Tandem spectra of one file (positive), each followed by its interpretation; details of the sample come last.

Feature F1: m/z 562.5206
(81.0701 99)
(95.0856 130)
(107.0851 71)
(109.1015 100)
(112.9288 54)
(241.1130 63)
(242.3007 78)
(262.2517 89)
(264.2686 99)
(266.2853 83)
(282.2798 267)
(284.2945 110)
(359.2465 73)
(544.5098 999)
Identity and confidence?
The ion is best explained as C36H68NO3+. Elutes at 409 s.
Fragment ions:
  81.0701 C6H9+
  95.0856 C7H11+
  107.0851 C8H11+
  109.1015 C8H13+
  262.2517 C18H32N+
  264.2686 C18H34N+
  266.2853 C18H36N+
  282.2798 C18H36NO+
  284.2945 C18H38NO+
  544.5098 C36H66NO2+ (loss of H2O)

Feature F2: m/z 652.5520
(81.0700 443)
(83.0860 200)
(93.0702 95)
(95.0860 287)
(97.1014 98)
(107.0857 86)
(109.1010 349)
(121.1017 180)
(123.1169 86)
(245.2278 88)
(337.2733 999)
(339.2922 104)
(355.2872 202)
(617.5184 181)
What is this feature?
Composition C39H74NO6+; not identified further. Likely class: Glycerolipids. Confidence 1.00. Elutes at 417 s.
Fragment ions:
  81.0700 C6H9+
  83.0860 C6H11+
  93.0702 C7H9+
  95.0860 C7H11+
  97.1014 C7H13+
  107.0857 C8H11+
  109.1010 C8H13+
  121.1017 C9H13+
  123.1169 C9H15+
  337.2733 C21H37O3+
  339.2922 C24H37N+•
  355.2872 C24H37NO+•

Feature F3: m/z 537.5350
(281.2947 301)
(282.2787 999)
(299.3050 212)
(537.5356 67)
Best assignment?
Composition C34H69N2O2+; not identified further. Likely class: Fatty Acyls. Confidence 1.00. Elutes at 418 s.
Fragment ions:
  281.2947 C18H37N2+
  282.2787 C18H36NO+
  299.3050 C18H39N2O+
  537.5356 C34H69N2O2+ (precursor)

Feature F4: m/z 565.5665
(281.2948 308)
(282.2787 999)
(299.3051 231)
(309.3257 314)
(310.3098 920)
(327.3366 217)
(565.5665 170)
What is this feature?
Composition C36H73N2O2+; not identified further. Confidence 1.00. Elutes at 428 s.
Fragment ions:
  281.2948 C18H37N2+
  282.2787 C18H36NO+
  299.3051 C18H39N2O+
  309.3257 C20H41N2+
  310.3098 C20H40NO+
  327.3366 C20H43N2O+
  565.5665 C36H73N2O2+ (precursor)

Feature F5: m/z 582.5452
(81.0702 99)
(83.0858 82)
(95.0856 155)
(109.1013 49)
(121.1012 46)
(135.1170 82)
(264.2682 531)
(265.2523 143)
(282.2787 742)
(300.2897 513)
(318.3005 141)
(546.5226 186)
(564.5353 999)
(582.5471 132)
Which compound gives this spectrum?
Composition C36H72NO4+; not identified further. Likely class: Sphingolipids. Confidence 1.00. Elutes at 438 s.
Fragment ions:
  81.0702 C6H9+
  83.0858 C6H11+
  95.0856 C7H11+
  109.1013 C8H13+
  121.1012 C9H13+
  135.1170 C10H15+
  264.2682 C18H34N+
  265.2523 C18H33O+
  282.2787 C18H36NO+
  300.2897 C18H38NO2+
  318.3005 C18H40NO3+
  546.5226 C36H68NO2+ (loss of 2 H2O)
  564.5353 C36H70NO3+ (loss of H2O)
  582.5471 C36H72NO4+ (precursor)

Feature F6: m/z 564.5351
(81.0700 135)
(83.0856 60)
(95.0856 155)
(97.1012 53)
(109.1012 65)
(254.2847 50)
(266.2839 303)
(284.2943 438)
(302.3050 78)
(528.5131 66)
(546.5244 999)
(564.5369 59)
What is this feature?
Composition C36H70NO3+; not identified further. Likely class: Sphingolipids. Confidence 1.00. Elutes at 442 s.
Fragment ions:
  81.0700 C6H9+
  83.0856 C6H11+
  95.0856 C7H11+
  97.1012 C7H13+
  109.1012 C8H13+
  254.2847 C17H36N+
  266.2839 C18H36N+
  284.2943 C18H38NO+
  302.3050 C18H40NO2+
  528.5131 C36H66NO+ (loss of 2 H2O)
  546.5244 C36H68NO2+ (loss of H2O)
  564.5369 C36H70NO3+ (precursor)

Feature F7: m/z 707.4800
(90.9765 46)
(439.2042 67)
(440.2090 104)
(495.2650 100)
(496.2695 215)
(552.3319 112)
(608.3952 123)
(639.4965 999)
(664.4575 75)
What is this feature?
Unknown. Elutes at 453 s.

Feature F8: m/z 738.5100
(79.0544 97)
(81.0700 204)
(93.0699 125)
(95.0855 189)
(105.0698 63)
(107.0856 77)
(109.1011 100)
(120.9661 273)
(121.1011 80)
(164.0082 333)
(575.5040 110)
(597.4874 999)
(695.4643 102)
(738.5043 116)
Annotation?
Composition C41H73NO8P+; not identified further. Likely class: Glycerophospholipids. Confidence 1.00. Elutes at 462 s.
Fragment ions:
  79.0544 C6H7+
  81.0700 C6H9+
  93.0699 C7H9+
  95.0855 C7H11+
  105.0698 C8H9+
  107.0856 C8H11+
  109.1011 C8H13+
  121.1011 C9H13+
  575.5040 C37H67O4+
  597.4874 C39H65O4+
  695.4643 C39H68O8P+ (loss of C2H5N)
  738.5043 C41H73NO8P+ (precursor)

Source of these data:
Organism or sample type: Zea mays, Bacillus subtilis
Mass spectrometer: Q-Exactive
Preparation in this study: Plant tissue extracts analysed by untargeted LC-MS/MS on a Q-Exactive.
Time: time point T2
Material: seed
Title: Corn Time Laps II
